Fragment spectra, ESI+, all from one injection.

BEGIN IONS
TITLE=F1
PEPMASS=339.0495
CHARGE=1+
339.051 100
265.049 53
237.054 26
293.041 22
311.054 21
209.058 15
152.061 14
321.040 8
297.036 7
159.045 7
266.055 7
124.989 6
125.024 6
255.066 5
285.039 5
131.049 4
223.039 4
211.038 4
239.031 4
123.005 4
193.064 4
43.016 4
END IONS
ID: C18H11O7+; most likely C18H10O7 as [M+H]+. No structure assigned. Elutes at 6.1 min.
Peaks: m/z 339.051 C18H11O7+ (precursor); m/z 311.054 C17H11O6+; m/z 285.039 C15H9O6+; m/z 265.049 C16H9O4+; m/z 255.066 C15H11O4+; m/z 237.054 C15H9O3+; m/z 211.038 C13H7O3+; m/z 193.064 C14H9O+; m/z 159.045 C10H7O2+; m/z 152.061 C12H8+•; m/z 125.024 C6H5O3+
Structure candidates for C18H10O7 [M+H]+, most likely first: O=C1c2cc(O)c(O)c(O)c2C(=O)c2c1cc1cc(O)ccc1c2O (in silico): 0.06; Cc1cc2cc3c(c(O)c2c(=O)o1)C(=O)c1c(O)cc(O)cc1C3=O: 0.04; O=C1C2=CC=CC(=O)C2(O)C(=O)c2c1cc1c(c2O)C2C=COC2O1: 0.04; not listed: 0.86

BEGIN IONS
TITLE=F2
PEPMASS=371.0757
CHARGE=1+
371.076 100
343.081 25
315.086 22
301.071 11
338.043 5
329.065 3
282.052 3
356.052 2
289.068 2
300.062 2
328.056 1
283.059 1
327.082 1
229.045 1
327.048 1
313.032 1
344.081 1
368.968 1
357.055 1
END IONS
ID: C19H15O8+; most likely C19H14O8 as [M+H]+. No structure assigned. Elutes at 5.7 min.
Peaks: m/z 371.076 C19H15O8+ (precursor); m/z 343.081 C18H15O7+; m/z 338.043 C18H10O7+•; m/z 329.065 C17H13O7+; m/z 315.086 C17H15O6+; m/z 301.071 C16H13O6+; m/z 283.059 C16H11O5+; m/z 282.052 C16H10O5+•
Structure candidates for C19H14O8 [M+H]+, most likely first: COc1ccc(O)c2c(=O)c3c(OC)cc4c(c3oc12)C1(O)C=COC1O4 (in silico): 0.13; COc1cc(O)c2c(=O)c3c(OC)cc4c(c3oc2c1)C1(O)C=COC1O4 (in silico): 0.04; Stemonone, COc1cc(O)c2c(=O)c3c(oc2c1)c(=O)oc1cc(OC)c(OC)cc13: 0.03; not listed: 0.80

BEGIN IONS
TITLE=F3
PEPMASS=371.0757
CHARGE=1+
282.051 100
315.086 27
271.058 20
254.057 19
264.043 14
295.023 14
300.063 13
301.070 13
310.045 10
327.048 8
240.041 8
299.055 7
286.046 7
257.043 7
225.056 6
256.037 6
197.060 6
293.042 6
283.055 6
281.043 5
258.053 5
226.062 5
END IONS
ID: C19H15O8+; most likely C19H14O8 as [M+H]+. No structure assigned. Elutes at 5.7 min.
Peaks: m/z 327.048 C17H11O7+; m/z 315.086 C17H15O6+; m/z 310.045 C17H10O6+•; m/z 301.070 C16H13O6+; m/z 300.063 C16H12O6+•; m/z 299.055 C16H11O6+; m/z 282.051 C16H10O5+•; m/z 281.043 C16H9O5+; m/z 254.057 C15H10O4+•; m/z 197.060 C13H9O2+

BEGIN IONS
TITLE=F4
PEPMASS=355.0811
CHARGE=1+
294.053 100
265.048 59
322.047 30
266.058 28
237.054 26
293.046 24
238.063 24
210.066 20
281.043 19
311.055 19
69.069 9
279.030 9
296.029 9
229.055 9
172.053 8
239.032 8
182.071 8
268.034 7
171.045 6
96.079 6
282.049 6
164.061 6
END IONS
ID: C19H15O7+; most likely C19H14O7 as [M+H]+. No structure assigned. Elutes at 6.3 min.
Peaks: m/z 322.047 C18H10O6+•; m/z 311.055 C17H11O6+; m/z 294.053 C17H10O5+•; m/z 266.058 C16H10O4+•; m/z 265.048 C16H9O4+; m/z 238.063 C15H10O3+•; m/z 237.054 C15H9O3+

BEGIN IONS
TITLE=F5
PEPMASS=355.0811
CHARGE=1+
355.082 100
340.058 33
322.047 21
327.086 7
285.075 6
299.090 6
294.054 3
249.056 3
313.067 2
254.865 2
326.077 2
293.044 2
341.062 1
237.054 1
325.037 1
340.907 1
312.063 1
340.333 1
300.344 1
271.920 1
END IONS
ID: C19H15O7+; most likely C19H14O7 as [M+H]+. No structure assigned. Elutes at 6.3 min.
Peaks: m/z 355.082 C19H15O7+ (precursor); m/z 340.058 C18H12O7+•; m/z 327.086 C18H15O6+; m/z 322.047 C18H10O6+•; m/z 299.090 C17H15O5+; m/z 293.044 C17H9O5+; m/z 285.075 C16H13O5+
Structure candidates for C19H14O7 [M+H]+, most likely first: COc1c2c(c3oc4cccc(O)c4c(=O)c3c1OC)C1C=COC1O2: 0.16; COc1ccc(O)c2c(=O)c3c(OC)c4c(cc3oc12)C1C=COC1O4: 0.07; COc1cccc2oc3c4c(c(O)c(OC)c3c(=O)c12)OC1OC=CC41 (in silico): 0.06; COc1c(O)ccc2oc3c4c(cc(OC)c3c(=O)c12)OC1OC=CC41 (in silico): 0.04; not listed: 0.67

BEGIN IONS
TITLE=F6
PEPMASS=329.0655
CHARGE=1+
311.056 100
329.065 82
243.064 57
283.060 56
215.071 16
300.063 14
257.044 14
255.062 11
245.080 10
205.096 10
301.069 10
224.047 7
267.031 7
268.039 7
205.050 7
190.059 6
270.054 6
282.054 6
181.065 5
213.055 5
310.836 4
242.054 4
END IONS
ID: C17H13O7+; most likely C17H12O7 as [M+H]+. No structure assigned. Class: Coumarins and derivatives. Elutes at 6.0 min.
Peaks: m/z 329.065 C17H13O7+ (precursor); m/z 311.056 C17H11O6+; m/z 300.063 C16H12O6+•; m/z 283.060 C16H11O5+; m/z 257.044 C14H9O5+; m/z 245.080 C14H13O4+; m/z 243.064 C14H11O4+; m/z 215.071 C13H11O3+; m/z 213.055 C13H9O3+; m/z 181.065 C13H9O+
Structure candidates for C17H12O7 [M+H]+, most likely first: aflatoxin G1, COc1cc2c(c3oc(=O)c4c(c13)CCOC4=O)C1C=COC1O2: 0.22; Aflatoxin M1, COc1cc2c(c3oc(=O)c4c(c13)CCC4=O)C1(O)C=COC1O2: 0.21; Aflatoxin Q1, COc1cc2c(c3oc(=O)c4c(c13)C(O)CC4=O)C1C=COC1O2: 0.16; Aflatoxin B1 exo-8,9-epoxide, COc1cc2c(c3oc(=O)c4c(c13)CCC4=O)C1C(O2)OC2OC21: 0.05; not listed: 0.36

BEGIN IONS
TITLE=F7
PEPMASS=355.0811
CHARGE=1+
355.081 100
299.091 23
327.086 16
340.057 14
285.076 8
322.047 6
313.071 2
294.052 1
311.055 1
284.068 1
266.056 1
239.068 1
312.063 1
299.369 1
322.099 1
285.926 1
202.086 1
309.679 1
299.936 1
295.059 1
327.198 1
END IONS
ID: C19H15O7+; most likely C19H14O7 as [M+H]+. No structure assigned. Elutes at 6.4 min.
Peaks: m/z 355.081 C19H15O7+ (precursor); m/z 340.057 C18H12O7+•; m/z 327.086 C18H15O6+; m/z 322.047 C18H10O6+•; m/z 313.071 C17H13O6+; m/z 311.055 C17H11O6+; m/z 299.091 C17H15O5+; m/z 285.076 C16H13O5+
Structure candidates for C19H14O7 [M+H]+, most likely first: COc1cccc2oc3c4c(cc(OC)c3c(=O)c12)OC1OC2OC2C41: 0.18; COc1cccc2oc3c4c(cc(OC)c3c(=O)c12)OC1OC=CC41O: 0.17; COc1ccc(O)c2c(=O)c3c(OC)c4c(cc3oc12)C1C=COC1O4: 0.06; not listed: 0.59

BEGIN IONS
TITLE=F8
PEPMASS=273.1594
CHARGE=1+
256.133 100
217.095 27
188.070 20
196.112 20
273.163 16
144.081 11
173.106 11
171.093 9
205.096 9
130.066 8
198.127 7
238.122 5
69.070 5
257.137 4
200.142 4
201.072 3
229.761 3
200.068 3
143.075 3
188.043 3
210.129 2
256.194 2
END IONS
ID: C16H21N2O2+; most likely C16H20N2O2 as [M+H]+. No structure assigned. Elutes at 6.0 min.
Peaks: m/z 256.133 C16H18NO2+; m/z 238.122 C16H16NO+; m/z 205.096 C11H13N2O2+; m/z 198.127 C14H16N+; m/z 196.112 C14H14N+; m/z 188.070 C11H10NO2+; m/z 173.106 C11H13N2+; m/z 144.081 C10H10N+; m/z 130.066 C9H8N+; m/z 69.070 C5H9+
Structure candidates for C16H20N2O2 [M+H]+, most likely first: CC(C)=CCc1cccc2[nH]cc(CC(N)C(=O)O)c12: 0.16; R-n-dmat, C=CC(C)(C)n1cc(CC(N)C(=O)O)c2ccccc21: 0.12; 2-amino-3-[1-(3-methylbut-2-enyl)indol-3-yl]propanoic acid, CC(C)=CCn1cc(CC(N)C(=O)O)c2ccccc21: 0.04; 7-(3-methylbut-2-enyl)-tryptophan, CC(C)=CCc1cccc2c(CC(N)C(=O)O)c[nH]c12: 0.04; CC(C)=CCc1ccc2c(CC(N)C(=O)O)c[nH]c2c1: 0.04; not listed: 0.60

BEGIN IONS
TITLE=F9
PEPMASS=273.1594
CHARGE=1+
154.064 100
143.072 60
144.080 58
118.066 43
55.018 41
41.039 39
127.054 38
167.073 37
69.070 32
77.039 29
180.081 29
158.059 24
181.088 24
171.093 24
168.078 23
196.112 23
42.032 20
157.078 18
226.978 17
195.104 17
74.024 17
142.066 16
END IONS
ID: C16H21N2O2+; most likely C16H20N2O2 as [M+H]+. No structure assigned. Elutes at 6.0 min.
Peaks: m/z 196.112 C14H14N+; m/z 195.104 C14H13N+•; m/z 181.088 C13H11N+•; m/z 180.081 C13H10N+; m/z 167.073 C12H9N+•; m/z 154.064 C11H8N+; m/z 144.080 C10H10N+; m/z 143.072 C10H9N+•; m/z 127.054 C10H7+; m/z 118.066 C8H8N+; m/z 77.039 C6H5+; m/z 74.024 C2H4NO2+; m/z 69.070 C5H9+; m/z 55.018 C3H3O+; m/z 41.039 C3H5+
Structure candidates for C16H20N2O2 [M+H]+, most likely first: CC(C)=CCc1cccc2[nH]cc(CC(N)C(=O)O)c12: 0.40; 7-(3-methylbut-2-enyl)-tryptophan, CC(C)=CCc1cccc2c(CC(N)C(=O)O)c[nH]c12: 0.08; C=CC(C)(C)c1cccc2c(CC(N)C(=O)O)c[nH]c12: 0.04; C=CC(C)(C)c1cccc2[nH]cc(CC(N)C(=O)O)c12: 0.04; not listed: 0.44

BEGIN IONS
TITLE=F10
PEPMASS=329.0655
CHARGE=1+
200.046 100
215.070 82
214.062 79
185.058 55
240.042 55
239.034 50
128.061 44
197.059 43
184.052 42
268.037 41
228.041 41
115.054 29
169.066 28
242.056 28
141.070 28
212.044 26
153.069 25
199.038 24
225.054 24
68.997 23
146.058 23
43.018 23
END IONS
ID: C17H13O7+; most likely C17H12O7 as [M+H]+. No structure assigned. Class: Coumarins and derivatives. Elutes at 6.0 min.
Peaks: m/z 268.037 C15H8O5+•; m/z 240.042 C14H8O4+•; m/z 228.041 C13H8O4+•; m/z 225.054 C14H9O3+; m/z 215.070 C13H11O3+; m/z 214.062 C13H10O3+•; m/z 200.046 C12H8O3+•; m/z 199.038 C12H7O3+; m/z 197.059 C13H9O2+; m/z 184.052 C12H8O2+•; m/z 153.069 C12H9+; m/z 141.070 C11H9+; m/z 128.061 C10H8+•; m/z 115.054 C9H7+; m/z 68.997 C3HO2+; m/z 43.018 C2H3O+
Structure candidates for C17H12O7 [M+H]+, most likely first: aflatoxin G1, COc1cc2c(c3oc(=O)c4c(c13)CCOC4=O)C1C=COC1O2: 0.24; Aflatoxin M1, COc1cc2c(c3oc(=O)c4c(c13)CCC4=O)C1(O)C=COC1O2: 0.06; not listed: 0.70

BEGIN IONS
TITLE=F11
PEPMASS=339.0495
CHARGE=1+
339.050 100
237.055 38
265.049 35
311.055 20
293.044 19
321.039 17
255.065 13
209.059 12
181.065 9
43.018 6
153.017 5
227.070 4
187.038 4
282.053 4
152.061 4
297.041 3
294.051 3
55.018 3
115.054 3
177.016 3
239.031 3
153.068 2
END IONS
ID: C18H11O7+; most likely C18H10O7 as [M+H]+. No structure assigned. Elutes at 6.1 min.
Peaks: m/z 339.050 C18H11O7+ (precursor); m/z 311.055 C17H11O6+; m/z 293.044 C17H9O5+; m/z 265.049 C16H9O4+; m/z 255.065 C15H11O4+; m/z 237.055 C15H9O3+; m/z 209.059 C14H9O2+; m/z 187.038 C11H7O3+; m/z 55.018 C3H3O+; m/z 43.018 C2H3O+
Structure candidates for C18H10O7 [M+H]+, most likely first: O=C1c2cc(O)c(O)c(O)c2C(=O)c2c1cc1cc(O)ccc1c2O (in silico): 0.06; Cc1cc2cc3c(c(O)c2c(=O)o1)C(=O)c1c(O)cc(O)cc1C3=O: 0.04; O=C1C2=CC=CC(=O)C2(O)C(=O)c2c1cc1c(c2O)C2C=COC2O1: 0.04; not listed: 0.86

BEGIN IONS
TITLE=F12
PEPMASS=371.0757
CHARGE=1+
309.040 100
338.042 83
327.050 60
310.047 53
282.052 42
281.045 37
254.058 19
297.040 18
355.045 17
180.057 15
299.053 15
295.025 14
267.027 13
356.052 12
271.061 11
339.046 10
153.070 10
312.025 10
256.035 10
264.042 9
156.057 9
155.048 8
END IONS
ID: C19H15O8+; most likely C19H14O8 as [M+H]+. No structure assigned. Elutes at 5.9 min.
Peaks: m/z 356.052 C18H12O8+•; m/z 355.045 C18H11O8+; m/z 338.042 C18H10O7+•; m/z 327.050 C17H11O7+; m/z 310.047 C17H10O6+•; m/z 309.040 C17H9O6+; m/z 299.053 C16H11O6+; m/z 297.040 C16H9O6+; m/z 282.052 C16H10O5+•; m/z 281.045 C16H9O5+; m/z 271.061 C15H11O5+; m/z 180.057 C13H8O+•; m/z 155.048 C11H7O+; m/z 153.070 C12H9+

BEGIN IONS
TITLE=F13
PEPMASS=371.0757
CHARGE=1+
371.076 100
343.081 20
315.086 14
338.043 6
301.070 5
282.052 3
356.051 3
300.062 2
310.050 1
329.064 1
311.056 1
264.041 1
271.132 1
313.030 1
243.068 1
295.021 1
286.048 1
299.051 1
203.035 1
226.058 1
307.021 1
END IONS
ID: C19H15O8+; most likely C19H14O8 as [M+H]+. No structure assigned. Elutes at 5.8 min.
Peaks: m/z 371.076 C19H15O8+ (precursor); m/z 356.051 C18H12O8+•; m/z 343.081 C18H15O7+; m/z 338.043 C18H10O7+•; m/z 329.064 C17H13O7+; m/z 315.086 C17H15O6+; m/z 311.056 C17H11O6+; m/z 301.070 C16H13O6+; m/z 300.062 C16H12O6+•; m/z 282.052 C16H10O5+•
Structure candidates for C19H14O8 [M+H]+, most likely first: COc1ccc(O)c2c(=O)c3c(OC)cc4c(c3oc12)C1(O)C=COC1O4 (in silico): 0.13; COc1cc(O)c2c(=O)c3c(OC)cc4c(c3oc2c1)C1(O)C=COC1O4 (in silico): 0.04; Stemonone, COc1cc(O)c2c(=O)c3c(oc2c1)c(=O)oc1cc(OC)c(OC)cc13: 0.03; not listed: 0.80

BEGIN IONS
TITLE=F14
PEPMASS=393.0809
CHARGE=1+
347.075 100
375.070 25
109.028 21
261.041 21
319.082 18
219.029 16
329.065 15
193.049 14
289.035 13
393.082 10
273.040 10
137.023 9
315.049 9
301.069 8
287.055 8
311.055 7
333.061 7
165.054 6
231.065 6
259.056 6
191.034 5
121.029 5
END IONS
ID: The ion is C18H17O10+. Elutes at 6.0 min.
Peaks: m/z 393.082 C18H17O10+ (precursor); m/z 375.070 C18H15O9+; m/z 347.075 C17H15O8+; m/z 333.061 C16H13O8+; m/z 329.065 C17H13O7+; m/z 319.082 C16H15O7+; m/z 315.049 C16H11O7+; m/z 311.055 C17H11O6+; m/z 301.069 C16H13O6+; m/z 289.035 C14H9O7+; m/z 287.055 C15H11O6+; m/z 273.040 C14H9O6+; m/z 231.065 C13H11O4+; m/z 219.029 C11H7O5+; m/z 193.049 C10H9O4+; m/z 191.034 C10H7O4+; m/z 165.054 C9H9O3+; m/z 137.023 C7H5O3+; m/z 121.029 C7H5O2+; m/z 109.028 C6H5O2+

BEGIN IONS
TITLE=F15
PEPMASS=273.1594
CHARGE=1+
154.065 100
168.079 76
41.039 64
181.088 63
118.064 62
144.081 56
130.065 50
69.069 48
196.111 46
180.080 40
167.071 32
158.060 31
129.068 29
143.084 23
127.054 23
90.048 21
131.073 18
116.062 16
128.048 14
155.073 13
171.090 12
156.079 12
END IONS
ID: C16H21N2O2+; most likely C16H20N2O2 as [M+H]+. No structure assigned. Elutes at 5.9 min.
Peaks: m/z 196.111 C14H14N+; m/z 181.088 C13H11N+•; m/z 180.080 C13H10N+; m/z 171.090 C11H11N2+; m/z 158.060 C10H8NO+; m/z 155.073 C11H9N+•; m/z 154.065 C11H8N+; m/z 144.081 C10H10N+; m/z 131.073 C9H9N+•; m/z 130.065 C9H8N+; m/z 127.054 C10H7+; m/z 118.064 C8H8N+; m/z 116.062 C9H8+•; m/z 69.069 C5H9+; m/z 41.039 C3H5+
Structure candidates for C16H20N2O2 [M+H]+, most likely first: CC(C)=CCc1cccc2[nH]cc(CC(N)C(=O)O)c12: 0.40; 7-(3-methylbut-2-enyl)-tryptophan, CC(C)=CCc1cccc2c(CC(N)C(=O)O)c[nH]c12: 0.08; C=CC(C)(C)c1cccc2c(CC(N)C(=O)O)c[nH]c12: 0.04; C=CC(C)(C)c1cccc2[nH]cc(CC(N)C(=O)O)c12: 0.04; not listed: 0.44

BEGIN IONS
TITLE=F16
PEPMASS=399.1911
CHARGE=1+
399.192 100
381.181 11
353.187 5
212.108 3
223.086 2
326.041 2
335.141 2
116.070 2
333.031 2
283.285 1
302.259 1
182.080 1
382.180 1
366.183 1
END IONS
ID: The ion is C22H27N2O5+. Elutes at 5.5 min.
Peaks: m/z 399.192 C22H27N2O5+ (precursor); m/z 381.181 C22H25N2O4+; m/z 353.187 C21H25N2O3+; m/z 223.086 C14H11N2O+; m/z 212.108 C14H14NO+; m/z 116.070 C5H10NO2+
Structure candidates for C22H26N2O5 [M+H]+, most likely first: COc1ccc2c(c1O)N(C(C)=O)C1C3C(O)OCC=C4CN5CCC21C5CC43: 0.13; COc1ccc2c(c1O)N(C(C)=O)C1C(C=O)C3CC4N(CCC241)CC3=CCO: 0.03; not listed: 0.84

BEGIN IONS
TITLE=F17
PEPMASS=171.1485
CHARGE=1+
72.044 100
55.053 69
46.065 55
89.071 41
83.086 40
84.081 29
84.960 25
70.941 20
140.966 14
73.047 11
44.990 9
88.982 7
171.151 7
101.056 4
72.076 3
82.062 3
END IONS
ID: C9H19N2O+; most likely C9H18N2O as [M+H]+. No structure assigned. Elutes at 5.7 min.
Peaks: m/z 171.151 C9H19N2O+ (precursor); m/z 89.071 C3H9N2O+; m/z 84.081 C5H10N+; m/z 83.086 C6H11+; m/z 72.044 C3H6NO+; m/z 55.053 C4H7+; m/z 46.065 C2H8N+
Structure candidates for C9H18N2O [M+H]+, most likely first: 3-Cyclohexyl-1,1-dimethylurea, CN(C)C(=O)NC1CCCCC1: 0.22; not listed: 0.78

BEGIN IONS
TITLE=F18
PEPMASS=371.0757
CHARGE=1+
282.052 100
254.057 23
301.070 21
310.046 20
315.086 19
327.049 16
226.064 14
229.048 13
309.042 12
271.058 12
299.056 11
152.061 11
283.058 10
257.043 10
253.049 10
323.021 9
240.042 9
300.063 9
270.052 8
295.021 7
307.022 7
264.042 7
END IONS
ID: C19H15O8+; most likely C19H14O8 as [M+H]+. No structure assigned. Elutes at 5.8 min.
Peaks: m/z 327.049 C17H11O7+; m/z 315.086 C17H15O6+; m/z 310.046 C17H10O6+•; m/z 301.070 C16H13O6+; m/z 299.056 C16H11O6+; m/z 282.052 C16H10O5+•; m/z 254.057 C15H10O4+•; m/z 253.049 C15H9O4+; m/z 152.061 C12H8+•

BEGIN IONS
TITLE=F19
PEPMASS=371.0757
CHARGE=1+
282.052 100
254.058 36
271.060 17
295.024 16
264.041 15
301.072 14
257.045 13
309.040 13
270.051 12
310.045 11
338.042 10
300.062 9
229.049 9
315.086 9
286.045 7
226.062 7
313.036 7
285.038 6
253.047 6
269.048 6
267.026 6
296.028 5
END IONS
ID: C19H15O8+; most likely C19H14O8 as [M+H]+. No structure assigned. Elutes at 5.8 min.
Peaks: m/z 338.042 C18H10O7+•; m/z 315.086 C17H15O6+; m/z 310.045 C17H10O6+•; m/z 309.040 C17H9O6+; m/z 285.038 C15H9O6+; m/z 282.052 C16H10O5+•; m/z 271.060 C15H11O5+; m/z 270.051 C15H10O5+•; m/z 257.045 C14H9O5+; m/z 229.049 C13H9O4+

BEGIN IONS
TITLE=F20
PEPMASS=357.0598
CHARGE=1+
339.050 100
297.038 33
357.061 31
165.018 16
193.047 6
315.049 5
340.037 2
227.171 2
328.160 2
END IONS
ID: The ion is C18H13O8+. Elutes at 5.8 min.
Peaks: m/z 357.061 C18H13O8+ (precursor); m/z 339.050 C18H11O7+; m/z 315.049 C16H11O7+; m/z 297.038 C16H9O6+; m/z 165.018 C8H5O4+

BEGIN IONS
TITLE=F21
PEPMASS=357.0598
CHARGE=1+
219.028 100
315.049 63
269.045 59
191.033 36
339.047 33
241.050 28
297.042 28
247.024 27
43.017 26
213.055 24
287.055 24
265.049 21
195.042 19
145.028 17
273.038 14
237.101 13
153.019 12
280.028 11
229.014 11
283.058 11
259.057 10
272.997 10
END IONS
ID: C18H13O8+; most likely C18H12O8 as [M+H]+. No structure assigned. Elutes at 6.1 min.
Peaks: m/z 315.049 C16H11O7+; m/z 287.055 C15H11O6+; m/z 283.058 C16H11O5+; m/z 273.038 C14H9O6+; m/z 269.045 C15H9O5+; m/z 265.049 C16H9O4+; m/z 247.024 C12H7O6+; m/z 241.050 C14H9O4+; m/z 219.028 C11H7O5+; m/z 213.055 C13H9O3+; m/z 191.033 C10H7O4+; m/z 153.019 C7H5O4+; m/z 145.028 C9H5O2+; m/z 43.017 C2H3O+

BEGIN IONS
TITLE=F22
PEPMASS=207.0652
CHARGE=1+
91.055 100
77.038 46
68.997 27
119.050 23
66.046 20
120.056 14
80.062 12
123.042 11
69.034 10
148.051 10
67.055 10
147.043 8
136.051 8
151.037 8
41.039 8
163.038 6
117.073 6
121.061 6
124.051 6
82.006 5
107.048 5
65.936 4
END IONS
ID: The ion is C11H11O4+. Elutes at 6.2 min.
Peaks: m/z 163.038 C9H7O3+; m/z 147.043 C9H7O2+; m/z 119.050 C8H7O+; m/z 91.055 C7H7+; m/z 77.038 C6H5+; m/z 69.034 C4H5O+; m/z 68.997 C3HO2+; m/z 67.055 C5H7+; m/z 41.039 C3H5+

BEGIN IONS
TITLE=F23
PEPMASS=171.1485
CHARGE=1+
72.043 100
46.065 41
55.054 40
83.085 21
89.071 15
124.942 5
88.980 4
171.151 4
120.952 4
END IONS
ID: [M+H]+ of C9H18N2O: 3-Cyclohexyl-1,1-dimethylurea, CN(C)C(=O)NC1CCCCC1, or an isomer much like it. Class: Organic carbonic acids and derivatives. Elutes at 5.9 min.
Peaks: m/z 89.071 C3H9N2O+; m/z 83.085 C6H11+; m/z 72.043 C3H6NO+; m/z 55.054 C4H7+; m/z 46.065 C2H8N+
Structure candidates for C9H18N2O [M+H]+, most likely first: 3-Cyclohexyl-1,1-dimethylurea, CN(C)C(=O)NC1CCCCC1: 0.46; not listed: 0.54

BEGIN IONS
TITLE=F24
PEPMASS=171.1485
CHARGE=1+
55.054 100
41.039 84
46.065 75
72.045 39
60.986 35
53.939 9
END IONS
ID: C9H19N2O+; most likely C9H18N2O as [M+H]+. No structure assigned. Elutes at 5.7 min.
Peaks: m/z 72.045 C3H6NO+; m/z 55.054 C4H7+; m/z 46.065 C2H8N+; m/z 41.039 C3H5+
Structure candidates for C9H18N2O [M+H]+, most likely first: 3-Cyclohexyl-1,1-dimethylurea, CN(C)C(=O)NC1CCCCC1: 0.17; not listed: 0.83

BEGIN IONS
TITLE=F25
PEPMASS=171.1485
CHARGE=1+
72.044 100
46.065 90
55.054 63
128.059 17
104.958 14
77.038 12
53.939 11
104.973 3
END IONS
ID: C9H19N2O+; most likely C9H18N2O as [M+H]+. No structure assigned. Elutes at 5.9 min.
Peaks: m/z 77.038 C6H5+; m/z 72.044 C3H6NO+; m/z 55.054 C4H7+; m/z 46.065 C2H8N+
Structure candidates for C9H18N2O [M+H]+, most likely first: 3-Cyclohexyl-1,1-dimethylurea, CN(C)C(=O)NC1CCCCC1: 0.17; not listed: 0.83

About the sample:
Source: Aspergillus section Flavi
Acquired on: Agilent Quadrupole Time-of-Flight LC/MS
Time: 7 days
Medium: Czapek yeast agar (CYA)
Extract: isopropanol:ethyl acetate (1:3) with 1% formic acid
Material: agar culture plugs
Study: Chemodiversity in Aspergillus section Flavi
